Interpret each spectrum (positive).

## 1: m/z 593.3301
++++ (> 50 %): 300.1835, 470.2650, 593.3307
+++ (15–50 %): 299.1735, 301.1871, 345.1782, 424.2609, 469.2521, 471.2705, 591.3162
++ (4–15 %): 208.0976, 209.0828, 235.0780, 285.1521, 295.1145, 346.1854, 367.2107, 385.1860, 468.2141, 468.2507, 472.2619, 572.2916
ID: C33H45N4O6+; most likely C33H44N4O6 as [M+H]+. No structure assigned. It comes off at 257 s.
Candidates for C33H44N4O6 [M+H]+, with the chance of each: Urobilinogen, CCC1=C(C)C(Cc2[nH]c(Cc3[nH]c(CC4NC(=O)C(C)=C4CC)c(C)c3CCC(=O)O)c(CCC(=O)O)c2C)NC1=O, p=49%; CCC=C(C)C(Cc1[nH]c(C=C2N=C(CC3NC(=O)C(C)=C3CC)C(C)=C2CCC(=O)O)c(CCC(=O)O)c1C)NC=O, p=4%; something else, p=47%

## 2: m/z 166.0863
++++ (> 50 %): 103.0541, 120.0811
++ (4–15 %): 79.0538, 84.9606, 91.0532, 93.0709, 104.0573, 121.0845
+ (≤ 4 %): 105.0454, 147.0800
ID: [M+H]+ of Phenylalanine (C9H11NO2); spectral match. NC(Cc1ccccc1)C(=O)O. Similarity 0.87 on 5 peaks. It comes off at 35 s.

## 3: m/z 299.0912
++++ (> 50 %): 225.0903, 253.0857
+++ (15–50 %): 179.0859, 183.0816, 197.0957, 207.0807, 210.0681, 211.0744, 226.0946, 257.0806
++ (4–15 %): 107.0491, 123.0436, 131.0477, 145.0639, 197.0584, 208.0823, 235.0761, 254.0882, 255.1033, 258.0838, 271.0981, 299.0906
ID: Ion formula C17H15O5+; adduct and structure open. It comes off at 214 s.

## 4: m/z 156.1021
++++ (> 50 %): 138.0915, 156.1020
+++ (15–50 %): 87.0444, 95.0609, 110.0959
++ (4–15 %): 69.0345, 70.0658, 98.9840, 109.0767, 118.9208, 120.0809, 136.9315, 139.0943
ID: C8H14NO2+; most likely C8H13NO2 as [M+H]+. No structure assigned. It comes off at 17 s.
Candidates for C8H13NO2 [M+H]+, with the chance of each: Laburninic acid, O=C(O)C1CCN2CCCC12, p=32%; something else, p=68%

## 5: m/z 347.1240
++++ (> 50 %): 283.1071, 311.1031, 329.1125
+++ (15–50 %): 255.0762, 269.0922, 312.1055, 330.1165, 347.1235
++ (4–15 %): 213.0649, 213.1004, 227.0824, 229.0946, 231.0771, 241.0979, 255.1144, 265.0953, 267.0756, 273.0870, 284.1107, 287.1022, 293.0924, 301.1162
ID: C17H19N2O6+; most likely C17H18N2O6 as [M+H]+. No structure assigned. It comes off at 207 s.

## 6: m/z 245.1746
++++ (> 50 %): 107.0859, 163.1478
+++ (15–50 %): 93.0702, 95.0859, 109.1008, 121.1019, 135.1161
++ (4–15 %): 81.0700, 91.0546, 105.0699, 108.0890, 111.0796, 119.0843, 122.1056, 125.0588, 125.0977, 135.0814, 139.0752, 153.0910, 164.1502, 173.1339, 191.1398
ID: Ion formula C13H25O4+; adduct and structure open. It comes off at 196 s.

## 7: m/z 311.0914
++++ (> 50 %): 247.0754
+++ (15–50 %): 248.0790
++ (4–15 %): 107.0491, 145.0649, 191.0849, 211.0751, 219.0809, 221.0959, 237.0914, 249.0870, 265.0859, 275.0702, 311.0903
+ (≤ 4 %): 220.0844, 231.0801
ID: Ion formula C18H15O5+; adduct and structure open. It comes off at 212 s.

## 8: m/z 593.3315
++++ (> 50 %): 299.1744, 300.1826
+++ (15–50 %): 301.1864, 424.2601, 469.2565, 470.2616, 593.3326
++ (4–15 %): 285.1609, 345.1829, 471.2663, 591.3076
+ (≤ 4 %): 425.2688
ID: C33H45N4O6+; most likely C33H44N4O6 as [M+H]+. No structure assigned. Class: Tetrapyrroles and derivatives. It comes off at 259 s.
Candidates for C33H44N4O6 [M+H]+, with the chance of each: Urobilinogen, CCC1=C(C)C(Cc2[nH]c(Cc3[nH]c(CC4NC(=O)C(C)=C4CC)c(C)c3CCC(=O)O)c(CCC(=O)O)c2C)NC1=O, p=49%; CCC=C(C)C(Cc1[nH]c(C=C2N=C(CC3NC(=O)C(C)=C3CC)C(C)=C2CCC(=O)O)c(CCC(=O)O)c1C)NC=O, p=4%; something else, p=47%

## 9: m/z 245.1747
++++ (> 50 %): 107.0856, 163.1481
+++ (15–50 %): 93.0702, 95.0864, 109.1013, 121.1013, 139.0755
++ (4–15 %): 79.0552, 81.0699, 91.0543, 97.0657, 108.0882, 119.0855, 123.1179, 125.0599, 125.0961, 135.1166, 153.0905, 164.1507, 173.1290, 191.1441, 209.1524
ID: C13H25O4+; most likely C13H24O4 as [M+H]+. No structure assigned. It comes off at 194 s.

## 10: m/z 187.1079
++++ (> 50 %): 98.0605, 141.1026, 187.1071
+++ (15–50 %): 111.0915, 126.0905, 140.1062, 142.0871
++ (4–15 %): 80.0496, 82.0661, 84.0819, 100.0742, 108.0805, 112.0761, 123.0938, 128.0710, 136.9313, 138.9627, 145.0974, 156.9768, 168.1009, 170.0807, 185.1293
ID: Ion formula C8H15N2O3+; adduct and structure open. It comes off at 17 s.

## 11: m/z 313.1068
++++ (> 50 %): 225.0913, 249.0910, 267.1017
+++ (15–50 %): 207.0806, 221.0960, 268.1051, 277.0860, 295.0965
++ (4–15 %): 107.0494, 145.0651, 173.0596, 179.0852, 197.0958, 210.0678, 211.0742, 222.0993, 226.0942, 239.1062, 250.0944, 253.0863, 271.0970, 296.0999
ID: Ion formula C18H17O5+; adduct and structure open. It comes off at 222 s.

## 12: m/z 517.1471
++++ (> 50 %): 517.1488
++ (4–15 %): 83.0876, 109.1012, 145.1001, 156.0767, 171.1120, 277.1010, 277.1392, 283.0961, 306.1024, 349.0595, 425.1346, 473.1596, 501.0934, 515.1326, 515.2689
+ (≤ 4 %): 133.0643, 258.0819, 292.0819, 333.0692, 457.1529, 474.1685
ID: Not annotated. It comes off at 232 s.

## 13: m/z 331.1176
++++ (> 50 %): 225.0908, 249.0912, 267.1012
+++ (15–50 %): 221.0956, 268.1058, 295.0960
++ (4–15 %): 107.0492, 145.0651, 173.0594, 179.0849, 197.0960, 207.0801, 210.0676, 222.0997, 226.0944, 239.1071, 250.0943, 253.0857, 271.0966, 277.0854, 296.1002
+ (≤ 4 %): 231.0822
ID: C18H19O6+; most likely C18H18O6 as [M+H]+. No structure assigned. It comes off at 224 s.

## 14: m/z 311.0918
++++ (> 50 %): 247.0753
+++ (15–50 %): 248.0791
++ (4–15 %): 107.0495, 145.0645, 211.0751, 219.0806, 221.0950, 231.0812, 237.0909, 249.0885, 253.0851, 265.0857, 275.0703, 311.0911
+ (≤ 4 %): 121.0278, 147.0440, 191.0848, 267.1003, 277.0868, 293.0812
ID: Ion formula C18H15O5+; adduct and structure open. It comes off at 210 s.

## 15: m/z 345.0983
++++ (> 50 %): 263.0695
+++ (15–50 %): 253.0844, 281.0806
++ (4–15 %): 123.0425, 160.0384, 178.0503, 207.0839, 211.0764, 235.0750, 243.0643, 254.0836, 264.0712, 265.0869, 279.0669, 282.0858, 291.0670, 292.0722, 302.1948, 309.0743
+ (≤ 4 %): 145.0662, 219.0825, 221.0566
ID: C18H17O7+; most likely C18H16O7 as [M+H]+. No structure assigned. It comes off at 182 s.

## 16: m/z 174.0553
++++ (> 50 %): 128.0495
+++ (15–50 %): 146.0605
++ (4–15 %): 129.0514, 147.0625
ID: Ion formula C10H8NO2+; adduct and structure open. It comes off at 89 s.
Candidates for C10H9NO3 [M+H-H2O]+, with the chance of each: (2-oxo-2,3-dihydro-1H-indol-3-yl)acetic acid, O=C(O)CC1C(O)=Nc2ccccc21, p=30%; something else, p=70%

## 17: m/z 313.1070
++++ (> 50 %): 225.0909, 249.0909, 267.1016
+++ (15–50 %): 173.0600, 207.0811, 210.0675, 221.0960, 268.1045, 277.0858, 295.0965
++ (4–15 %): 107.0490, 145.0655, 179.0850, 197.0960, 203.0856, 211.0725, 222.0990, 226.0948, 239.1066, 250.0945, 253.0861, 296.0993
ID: Ion formula C18H17O5+; adduct and structure open. It comes off at 223 s.

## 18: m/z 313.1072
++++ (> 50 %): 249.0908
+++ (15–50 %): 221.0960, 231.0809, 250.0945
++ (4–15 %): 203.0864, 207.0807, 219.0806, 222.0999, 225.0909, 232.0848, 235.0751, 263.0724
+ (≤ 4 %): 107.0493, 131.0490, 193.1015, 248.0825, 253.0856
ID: C18H17O5+; most likely C18H16O5 as [M+H]+. No structure assigned. It comes off at 219 s.

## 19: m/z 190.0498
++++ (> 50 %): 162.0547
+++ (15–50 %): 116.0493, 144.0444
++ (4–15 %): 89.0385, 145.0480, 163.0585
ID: Kynurenic acid, C10H7NO3, [M+H]+, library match (level 2). SMILES c1ccc2c(=O)cc(C(=O)O)[nH]c2c1 Ambiguous: 1-oxo-1,2-dihydroisoquinoline-3-carboxylic acid (O=C(O)c1cc2ccccc2c(=O)[nH]1) fits too. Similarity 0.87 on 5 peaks. It comes off at 99 s.

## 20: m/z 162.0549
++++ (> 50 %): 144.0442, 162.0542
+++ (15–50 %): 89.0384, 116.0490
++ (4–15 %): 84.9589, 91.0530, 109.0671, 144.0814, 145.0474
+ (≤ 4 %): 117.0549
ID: C9H8NO2+; most likely C9H7NO2 as [M+H]+. No structure assigned. It comes off at 88 s.
Candidates for C9H7NO2 [M+H]+, with the chance of each: 2,4-Quinolinediol, Oc1cc(O)c2ccccc2n1, p=22%; 2,8-Quinolinediol, O=c1ccc2cccc(O)c2[nH]1, p=6%; quinoline-2,6-diol, Oc1ccc2nc(O)ccc2c1, p=4%; 7-hydroxy-1H-quinolin-2-one, O=c1ccc2ccc(O)cc2[nH]1, p=4%; something else, p=64%

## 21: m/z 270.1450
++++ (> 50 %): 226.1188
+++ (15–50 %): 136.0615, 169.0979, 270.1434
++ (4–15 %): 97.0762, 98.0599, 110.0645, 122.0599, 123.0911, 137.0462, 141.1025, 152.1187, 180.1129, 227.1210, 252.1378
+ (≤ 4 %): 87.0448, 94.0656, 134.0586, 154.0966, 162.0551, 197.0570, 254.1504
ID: Best ion formula, uncertain: C12H20N3O4+. It comes off at 21 s.

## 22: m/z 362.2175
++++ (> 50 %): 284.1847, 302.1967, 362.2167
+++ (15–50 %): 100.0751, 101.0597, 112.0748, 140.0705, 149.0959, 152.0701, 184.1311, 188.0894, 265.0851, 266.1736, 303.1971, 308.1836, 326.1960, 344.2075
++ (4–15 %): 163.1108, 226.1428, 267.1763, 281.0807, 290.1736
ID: C17H32NO7+; most likely C17H31NO7 as [M+H]+. No structure assigned. It comes off at 184 s.

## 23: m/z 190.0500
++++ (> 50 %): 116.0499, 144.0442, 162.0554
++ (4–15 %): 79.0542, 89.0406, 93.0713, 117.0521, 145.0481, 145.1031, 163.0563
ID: Level 2: Kynurenic acid | C10H7NO3 | [M+H]+ | O=C(O)c1cc(=O)c2ccccc2[nH]1. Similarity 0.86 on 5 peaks. It comes off at 208 s.

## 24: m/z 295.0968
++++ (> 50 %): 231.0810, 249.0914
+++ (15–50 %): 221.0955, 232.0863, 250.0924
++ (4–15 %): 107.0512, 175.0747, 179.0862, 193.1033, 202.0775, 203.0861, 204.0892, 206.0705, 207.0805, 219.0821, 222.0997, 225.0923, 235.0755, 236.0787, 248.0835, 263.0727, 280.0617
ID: Ion formula C18H15O4+; adduct and structure open. It comes off at 219 s.

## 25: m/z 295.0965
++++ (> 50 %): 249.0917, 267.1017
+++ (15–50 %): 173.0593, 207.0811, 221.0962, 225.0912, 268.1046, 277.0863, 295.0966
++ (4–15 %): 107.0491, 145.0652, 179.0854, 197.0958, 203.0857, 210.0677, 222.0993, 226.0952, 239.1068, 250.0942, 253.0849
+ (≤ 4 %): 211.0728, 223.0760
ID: Ion formula C18H15O4+; adduct and structure open. It comes off at 224 s.

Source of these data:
Species: Ceratotherium simum simum
Acquired on: maXis
Study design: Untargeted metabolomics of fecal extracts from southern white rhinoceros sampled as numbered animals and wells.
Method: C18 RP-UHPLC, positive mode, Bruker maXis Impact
Material: feces
Extract: methanol
Title: SD Zoo - TheWilds - Maxis
